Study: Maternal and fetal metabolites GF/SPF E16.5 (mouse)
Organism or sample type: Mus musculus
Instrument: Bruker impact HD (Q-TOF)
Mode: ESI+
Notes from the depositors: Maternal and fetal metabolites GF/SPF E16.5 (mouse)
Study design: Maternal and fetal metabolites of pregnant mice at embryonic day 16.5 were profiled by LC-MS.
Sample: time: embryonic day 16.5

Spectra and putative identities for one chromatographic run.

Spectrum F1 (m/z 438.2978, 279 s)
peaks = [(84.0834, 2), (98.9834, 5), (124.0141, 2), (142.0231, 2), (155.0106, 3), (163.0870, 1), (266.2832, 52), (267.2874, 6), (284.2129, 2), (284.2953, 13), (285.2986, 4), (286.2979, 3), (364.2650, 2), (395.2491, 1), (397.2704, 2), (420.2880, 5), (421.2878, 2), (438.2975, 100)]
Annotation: Level 3: C21H44NO6P | [M+H]+ | LPE O-16:1 or isomer. The chain is known only by its carbons and double bonds.
Annotated peaks: 98.9834: H4O4P+; 155.0106: C3H8O5P+; 266.2832: C18H36N+ (loss of C3H9O6P); 284.2953: C18H38NO+ (loss of C3H7O5P); 420.2880: C21H43NO5P+ (loss of H2O); 438.2975: C21H45NO6P+ (precursor)

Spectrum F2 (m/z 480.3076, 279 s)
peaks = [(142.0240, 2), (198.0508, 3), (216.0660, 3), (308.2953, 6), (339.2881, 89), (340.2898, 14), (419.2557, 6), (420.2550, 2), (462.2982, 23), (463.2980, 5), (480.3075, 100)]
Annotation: [M+H]+ of LPE 18:1, C23H46NO7P (rule-based lipid annotation). Double-bond position and branching are not determined.
Annotated peaks: 308.2953: C20H38NO+ (loss of C3H9O6P); 339.2881: C21H39O3+ (loss of C2H8NO4P); 419.2557: C21H40O6P+ (loss of C2H7NO); 462.2982: C23H45NO6P+ (loss of H2O); 480.3075: C23H47NO7P+ (precursor)

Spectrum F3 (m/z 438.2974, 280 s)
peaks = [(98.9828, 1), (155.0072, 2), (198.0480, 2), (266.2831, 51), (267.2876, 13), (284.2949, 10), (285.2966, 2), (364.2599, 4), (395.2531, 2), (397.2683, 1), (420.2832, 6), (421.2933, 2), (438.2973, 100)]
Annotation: Level 3: C21H44NO6P | [M+H]+ | LPE O-16:1 or isomer. Double-bond position and branching are not determined.
Annotated peaks: 98.9828: H4O4P+; 266.2831: C18H36N+ (loss of C3H9O6P); 284.2949: C18H38NO+ (loss of C3H7O5P); 364.2599: C18H39NO4P+ (loss of C3H6O2); 438.2973: C21H45NO6P+ (precursor)

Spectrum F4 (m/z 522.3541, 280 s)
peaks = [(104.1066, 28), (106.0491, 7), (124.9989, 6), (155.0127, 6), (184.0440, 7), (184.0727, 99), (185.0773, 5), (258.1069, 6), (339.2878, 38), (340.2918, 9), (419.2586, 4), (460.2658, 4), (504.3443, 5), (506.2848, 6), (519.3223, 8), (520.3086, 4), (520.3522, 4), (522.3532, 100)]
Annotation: lysophosphatidylcholine; LPC 18:1; C26H52NO7P; [M+H]+. The chain is known only by its carbons and double bonds.
Annotated peaks: 104.1066: C5H14NO+; 106.0491: C3H8NO3+; 124.9989: C2H6O4P+; 184.0727: C5H15NO4P+; 339.2878: C21H39O3+ (loss of C5H14NO4P); 504.3443: C26H51NO6P+ (loss of H2O); 522.3532: C26H53NO7P+ (precursor)

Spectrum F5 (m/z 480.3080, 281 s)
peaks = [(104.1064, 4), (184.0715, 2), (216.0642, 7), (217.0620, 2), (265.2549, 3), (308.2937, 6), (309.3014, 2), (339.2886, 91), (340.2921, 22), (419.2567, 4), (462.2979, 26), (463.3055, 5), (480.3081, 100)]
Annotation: Fragments are those of a lysophosphatidylethanolamine. Mass fits LPE 18:1, C23H46NO7P, as [M+H]+. Double-bond position and branching are not determined.
Annotated peaks: 308.2937: C20H38NO+ (loss of C3H9O6P); 339.2886: C21H39O3+ (loss of C2H8NO4P); 419.2567: C21H40O6P+ (loss of C2H7NO); 462.2979: C23H45NO6P+ (loss of H2O); 480.3081: C23H47NO7P+ (precursor)

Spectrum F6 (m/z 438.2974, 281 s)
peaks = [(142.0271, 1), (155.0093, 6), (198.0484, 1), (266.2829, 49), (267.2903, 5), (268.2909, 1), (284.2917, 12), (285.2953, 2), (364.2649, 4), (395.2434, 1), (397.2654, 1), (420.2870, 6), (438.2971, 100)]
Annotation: C21H44NO6P, [M+H]+: LPE O-16:1 or an isomer (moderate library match).
Annotated peaks: 155.0093: C3H8O5P+; 266.2829: C18H36N+ (loss of C3H9O6P); 438.2971: C21H45NO6P+ (precursor)

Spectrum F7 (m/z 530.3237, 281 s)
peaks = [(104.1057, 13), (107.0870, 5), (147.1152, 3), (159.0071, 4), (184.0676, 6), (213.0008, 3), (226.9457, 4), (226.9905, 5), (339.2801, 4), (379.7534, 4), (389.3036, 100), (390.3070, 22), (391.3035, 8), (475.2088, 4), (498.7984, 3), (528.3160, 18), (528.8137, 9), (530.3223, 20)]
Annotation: Ion formula C27H49NO7P+; adduct and structure open.
Annotated peaks: 104.1057: C5H14NO+; 389.3036: C25H41O3+ (loss of C2H8NO4P); 530.3223: C27H49NO7P+ (precursor)

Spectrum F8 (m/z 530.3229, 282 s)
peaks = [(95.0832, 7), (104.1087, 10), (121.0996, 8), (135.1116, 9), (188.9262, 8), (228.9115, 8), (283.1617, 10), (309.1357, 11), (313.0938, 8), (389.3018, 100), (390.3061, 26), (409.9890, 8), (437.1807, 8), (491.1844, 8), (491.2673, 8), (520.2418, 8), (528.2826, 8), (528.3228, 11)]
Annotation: LPE 22:4, C27H48NO7P, [M+H]+; lysophosphatidylethanolamine by its class-specific fragments.
Annotated peaks: 121.0996: C9H13+; 389.3018: C25H41O3+ (loss of C2H8NO4P)

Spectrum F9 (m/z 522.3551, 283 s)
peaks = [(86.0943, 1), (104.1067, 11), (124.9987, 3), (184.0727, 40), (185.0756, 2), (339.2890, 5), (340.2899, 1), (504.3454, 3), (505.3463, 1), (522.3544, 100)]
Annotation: Fragments are those of a lysophosphatidylcholine. Mass fits LPC 18:1, C26H52NO7P, as [M+H]+.
Annotated peaks: 104.1067: C5H14NO+; 124.9987: C2H6O4P+; 184.0727: C5H15NO4P+; 339.2890: C21H39O3+ (loss of C5H14NO4P); 504.3454: C26H51NO6P+ (loss of H2O); 522.3544: C26H53NO7P+ (precursor)

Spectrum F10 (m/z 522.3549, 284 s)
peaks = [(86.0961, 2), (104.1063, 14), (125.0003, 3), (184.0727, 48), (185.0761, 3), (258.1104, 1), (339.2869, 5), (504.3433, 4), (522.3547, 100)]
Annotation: lysophosphatidylcholine; LPC 18:1; C26H52NO7P; [M+H]+. The chain is known only by its carbons and double bonds.
Annotated peaks: 104.1063: C5H14NO+; 125.0003: C2H6O4P+; 184.0727: C5H15NO4P+; 339.2869: C21H39O3+ (loss of C5H14NO4P); 504.3433: C26H51NO6P+ (loss of H2O); 522.3547: C26H53NO7P+ (precursor)

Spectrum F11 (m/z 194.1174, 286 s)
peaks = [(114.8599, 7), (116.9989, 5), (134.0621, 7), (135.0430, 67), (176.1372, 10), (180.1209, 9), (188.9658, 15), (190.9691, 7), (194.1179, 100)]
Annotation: Ion formula C11H16NO2+; adduct and structure open.
Annotated peaks: 135.0430: C8H7O2+ (loss of C3H9N); 194.1179: C11H16NO2+ (precursor)

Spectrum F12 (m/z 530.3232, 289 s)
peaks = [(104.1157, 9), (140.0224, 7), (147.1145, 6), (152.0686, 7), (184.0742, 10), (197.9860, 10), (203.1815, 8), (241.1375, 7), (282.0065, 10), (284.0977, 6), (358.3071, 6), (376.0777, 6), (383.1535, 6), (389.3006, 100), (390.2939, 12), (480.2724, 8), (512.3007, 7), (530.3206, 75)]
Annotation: Ion formula C27H49NO7P+; adduct and structure open.
Annotated peaks: 184.0742: C12H10NO+; 358.3071: C24H40NO+ (loss of C3H9O6P); 389.3006: C25H41O3+ (loss of C2H8NO4P); 530.3206: C27H49NO7P+ (precursor)

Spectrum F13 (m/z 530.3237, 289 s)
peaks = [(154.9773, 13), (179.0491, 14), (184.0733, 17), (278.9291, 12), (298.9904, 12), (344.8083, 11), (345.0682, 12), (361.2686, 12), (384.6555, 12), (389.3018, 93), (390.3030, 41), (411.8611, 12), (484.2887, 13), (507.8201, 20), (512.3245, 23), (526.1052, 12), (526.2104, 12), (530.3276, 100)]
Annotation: Formula only (level 4): ion C27H49NO7P+; adduct uncertain.
Annotated peaks: 179.0491: C13H7O+; 184.0733: C5H15NO4P+; 389.3018: C25H41O3+ (loss of C2H8NO4P); 530.3276: C27H49NO7P+ (precursor)

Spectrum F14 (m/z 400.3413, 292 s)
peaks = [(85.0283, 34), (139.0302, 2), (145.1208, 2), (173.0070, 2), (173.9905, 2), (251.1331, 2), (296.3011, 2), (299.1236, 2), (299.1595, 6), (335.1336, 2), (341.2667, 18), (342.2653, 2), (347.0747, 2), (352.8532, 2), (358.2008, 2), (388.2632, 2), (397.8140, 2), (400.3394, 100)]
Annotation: Ion formula C23H46NO4+; adduct and structure open.
Annotated peaks: 85.0283: C4H5O2+; 145.1208: C8H17O2+; 341.2667: C20H37O4+ (loss of C3H9N); 400.3394: C23H46NO4+ (precursor)

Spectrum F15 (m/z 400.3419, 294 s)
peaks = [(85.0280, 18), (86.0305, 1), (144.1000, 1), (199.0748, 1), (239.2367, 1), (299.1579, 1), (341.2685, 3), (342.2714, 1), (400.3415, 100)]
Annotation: Lipid: CAR 16:0 (C23H45NO4, [M+H]+). The spectrum gives chain length, not branching or attachment site.
Annotated peaks: 85.0280: C4H5O2+; 341.2685: C20H37O4+ (loss of C3H9N); 400.3415: C23H46NO4+ (precursor)

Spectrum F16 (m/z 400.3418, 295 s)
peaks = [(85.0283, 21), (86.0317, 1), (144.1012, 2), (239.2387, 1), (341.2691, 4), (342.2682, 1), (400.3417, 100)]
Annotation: Level 3: CAR 16:0 | C23H45NO4 | [M+H]+. Branching and the place of the chain on the backbone are not determined.
Annotated peaks: 85.0283: C4H5O2+; 144.1012: C7H14NO2+; 341.2691: C20H37O4+ (loss of C3H9N); 400.3417: C23H46NO4+ (precursor)

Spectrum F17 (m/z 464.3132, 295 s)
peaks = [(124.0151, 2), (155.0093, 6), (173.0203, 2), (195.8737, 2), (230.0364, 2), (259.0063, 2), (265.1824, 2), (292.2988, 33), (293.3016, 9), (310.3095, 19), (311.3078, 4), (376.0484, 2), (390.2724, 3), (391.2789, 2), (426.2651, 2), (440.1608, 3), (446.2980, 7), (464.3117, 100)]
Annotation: [M+H]+ of C23H46NO6P. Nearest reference: LPE O-18:2; the fit is partial.
Annotated peaks: 155.0093: C3H8O5P+; 173.0203: C3H10O6P+; 292.2988: C20H38N+ (loss of C3H9O6P); 310.3095: C20H40NO+ (loss of C3H7O5P); 390.2724: C20H41NO4P+ (loss of C3H6O2); 464.3117: C23H47NO6P+ (precursor)

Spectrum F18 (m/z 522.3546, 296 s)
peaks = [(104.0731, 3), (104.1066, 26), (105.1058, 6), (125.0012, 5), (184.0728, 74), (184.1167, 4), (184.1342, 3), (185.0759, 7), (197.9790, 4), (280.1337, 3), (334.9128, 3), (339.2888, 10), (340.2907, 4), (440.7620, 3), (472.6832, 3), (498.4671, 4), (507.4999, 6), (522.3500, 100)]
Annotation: LPC 18:1, C26H52NO7P, [M+H]+; lysophosphatidylcholine by its class-specific fragments. The chain is known only by its carbons and double bonds.
Annotated peaks: 104.1066: C5H14NO+; 184.0728: C5H15NO4P+; 197.9790: C3H5NO7P+; 339.2888: C21H39O3+ (loss of C5H14NO4P); 522.3500: C26H53NO7P+ (precursor)

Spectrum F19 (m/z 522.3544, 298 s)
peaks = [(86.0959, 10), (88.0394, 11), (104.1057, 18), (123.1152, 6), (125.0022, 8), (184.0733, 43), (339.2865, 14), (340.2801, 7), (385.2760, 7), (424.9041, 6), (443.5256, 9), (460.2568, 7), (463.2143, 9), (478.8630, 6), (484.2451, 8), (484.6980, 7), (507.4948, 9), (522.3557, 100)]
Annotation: Fragments are those of a lysophosphatidylcholine. Mass fits LPC 18:1, C26H52NO7P, as [M+H]+. The chain is known only by its carbons and double bonds.
Annotated peaks: 86.0959: C5H12N+; 88.0394: C3H6NO2+; 104.1057: C5H14NO+; 123.1152: C9H15+; 184.0733: C5H15NO4P+; 339.2865: C21H39O3+ (loss of C5H14NO4P); 522.3557: C26H53NO7P+ (precursor)

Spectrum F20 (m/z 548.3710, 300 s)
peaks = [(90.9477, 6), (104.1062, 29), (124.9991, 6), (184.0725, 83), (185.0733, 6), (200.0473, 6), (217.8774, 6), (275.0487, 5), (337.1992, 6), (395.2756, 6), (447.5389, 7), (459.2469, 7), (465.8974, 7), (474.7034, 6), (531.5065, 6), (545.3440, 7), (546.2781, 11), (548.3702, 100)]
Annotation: LPC 20:2, C28H54NO7P, [M+H]+; lysophosphatidylcholine by its class-specific fragments.
Annotated peaks: 104.1062: C5H14NO+; 124.9991: C2H6O4P+; 184.0725: C5H15NO4P+; 548.3702: C28H55NO7P+ (precursor)

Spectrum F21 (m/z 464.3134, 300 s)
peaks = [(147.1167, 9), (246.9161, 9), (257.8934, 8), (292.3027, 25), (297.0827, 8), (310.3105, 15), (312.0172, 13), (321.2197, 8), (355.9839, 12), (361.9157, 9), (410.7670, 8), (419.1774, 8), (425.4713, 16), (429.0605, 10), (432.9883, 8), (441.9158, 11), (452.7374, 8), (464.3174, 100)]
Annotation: No annotation.

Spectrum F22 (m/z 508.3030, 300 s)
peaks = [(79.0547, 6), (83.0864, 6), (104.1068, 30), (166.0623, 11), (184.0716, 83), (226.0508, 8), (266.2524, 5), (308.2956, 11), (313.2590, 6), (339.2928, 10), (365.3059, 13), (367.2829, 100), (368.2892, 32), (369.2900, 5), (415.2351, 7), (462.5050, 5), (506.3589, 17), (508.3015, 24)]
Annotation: Ion formula C24H47NO8P+; adduct and structure open.
Annotated peaks: 79.0547: C6H7+; 83.0864: C6H11+; 104.1068: C5H14NO+; 166.0623: C5H13NO3P+; 184.0716: C5H15NO4P+; 308.2956: C20H38NO+; 365.3059: C23H41O3+ (loss of CH6NO5P); 367.2829: C22H39O4+ (loss of C2H8NO4P); 508.3015: C24H47NO8P+ (precursor)

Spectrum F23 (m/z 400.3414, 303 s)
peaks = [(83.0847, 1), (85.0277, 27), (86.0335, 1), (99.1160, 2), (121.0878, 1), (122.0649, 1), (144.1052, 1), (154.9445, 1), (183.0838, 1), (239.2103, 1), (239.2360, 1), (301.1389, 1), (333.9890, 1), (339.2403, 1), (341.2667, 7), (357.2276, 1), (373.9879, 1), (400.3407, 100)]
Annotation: Ion formula C23H46NO4+; adduct and structure open.
Annotated peaks: 85.0277: C4H5O2+; 99.1160: C7H15+; 341.2667: C20H37O4+ (loss of C3H9N); 400.3407: C23H46NO4+ (precursor)

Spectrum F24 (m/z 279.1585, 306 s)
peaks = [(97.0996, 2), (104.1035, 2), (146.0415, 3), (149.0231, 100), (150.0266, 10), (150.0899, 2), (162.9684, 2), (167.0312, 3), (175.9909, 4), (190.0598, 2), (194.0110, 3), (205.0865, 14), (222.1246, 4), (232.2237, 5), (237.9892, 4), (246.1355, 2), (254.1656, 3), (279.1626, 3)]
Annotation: C16H23O4+; most likely C16H22O4 as [M+H]+. No structure assigned.
Annotated peaks: 149.0231: C8H5O3+ (loss of C8H18O); 205.0865: C12H13O3+ (loss of C4H10O)

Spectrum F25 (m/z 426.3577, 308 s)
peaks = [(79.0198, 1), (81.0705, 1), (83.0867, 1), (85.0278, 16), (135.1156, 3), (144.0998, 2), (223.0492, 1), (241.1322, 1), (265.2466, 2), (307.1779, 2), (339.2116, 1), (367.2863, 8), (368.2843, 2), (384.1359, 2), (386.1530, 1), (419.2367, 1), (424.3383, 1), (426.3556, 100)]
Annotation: Lipid: CAR 18:1 (C25H47NO4, [M+H]+).
Annotated peaks: 81.0705: C6H9+; 85.0278: C4H5O2+; 135.1156: C10H15+; 426.3556: C25H48NO4+ (precursor)

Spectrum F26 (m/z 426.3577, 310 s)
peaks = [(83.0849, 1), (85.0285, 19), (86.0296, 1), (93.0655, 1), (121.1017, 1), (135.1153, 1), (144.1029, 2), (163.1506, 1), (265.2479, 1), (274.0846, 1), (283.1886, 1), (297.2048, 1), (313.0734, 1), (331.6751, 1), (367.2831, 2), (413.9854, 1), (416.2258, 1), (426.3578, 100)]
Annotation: acylcarnitine; CAR 18:1; C25H47NO4; [M+H]+.
Annotated peaks: 85.0285: C4H5O2+; 121.1017: C9H13+; 135.1153: C10H15+; 283.1886: C16H27O4+ (loss of C9H21N); 297.2048: C17H29O4+ (loss of C8H19N); 367.2831: C22H39O4+ (loss of C3H9N); 426.3578: C25H48NO4+ (precursor)

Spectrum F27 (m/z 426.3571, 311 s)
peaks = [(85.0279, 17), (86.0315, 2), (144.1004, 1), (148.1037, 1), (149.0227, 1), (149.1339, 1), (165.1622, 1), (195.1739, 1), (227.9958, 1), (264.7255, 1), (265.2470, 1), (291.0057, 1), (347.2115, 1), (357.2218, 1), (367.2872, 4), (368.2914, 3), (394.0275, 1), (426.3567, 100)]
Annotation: Ion formula C25H48NO4+; adduct and structure open. Class: Fatty Acyls.
Annotated peaks: 85.0279: C4H5O2+; 144.1004: C7H14NO2+; 165.1622: C12H21+; 195.1739: C13H23O+; 426.3567: C25H48NO4+ (precursor)

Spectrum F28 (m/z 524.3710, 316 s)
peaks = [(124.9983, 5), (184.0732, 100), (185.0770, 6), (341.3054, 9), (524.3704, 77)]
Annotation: Ion formula C26H55NO7P+; adduct and structure open.
Annotated peaks: 124.9983: C2H6O4P+; 184.0732: C5H15NO4P+; 341.3054: C21H41O3+ (loss of C5H14NO4P); 524.3704: C26H55NO7P+ (precursor)

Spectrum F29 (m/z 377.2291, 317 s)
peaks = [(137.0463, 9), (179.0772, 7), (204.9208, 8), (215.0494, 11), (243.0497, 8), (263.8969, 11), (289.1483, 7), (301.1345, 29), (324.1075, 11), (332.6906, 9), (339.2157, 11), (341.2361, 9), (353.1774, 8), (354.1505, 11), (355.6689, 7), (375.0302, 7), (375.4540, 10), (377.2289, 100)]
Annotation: Unassigned.
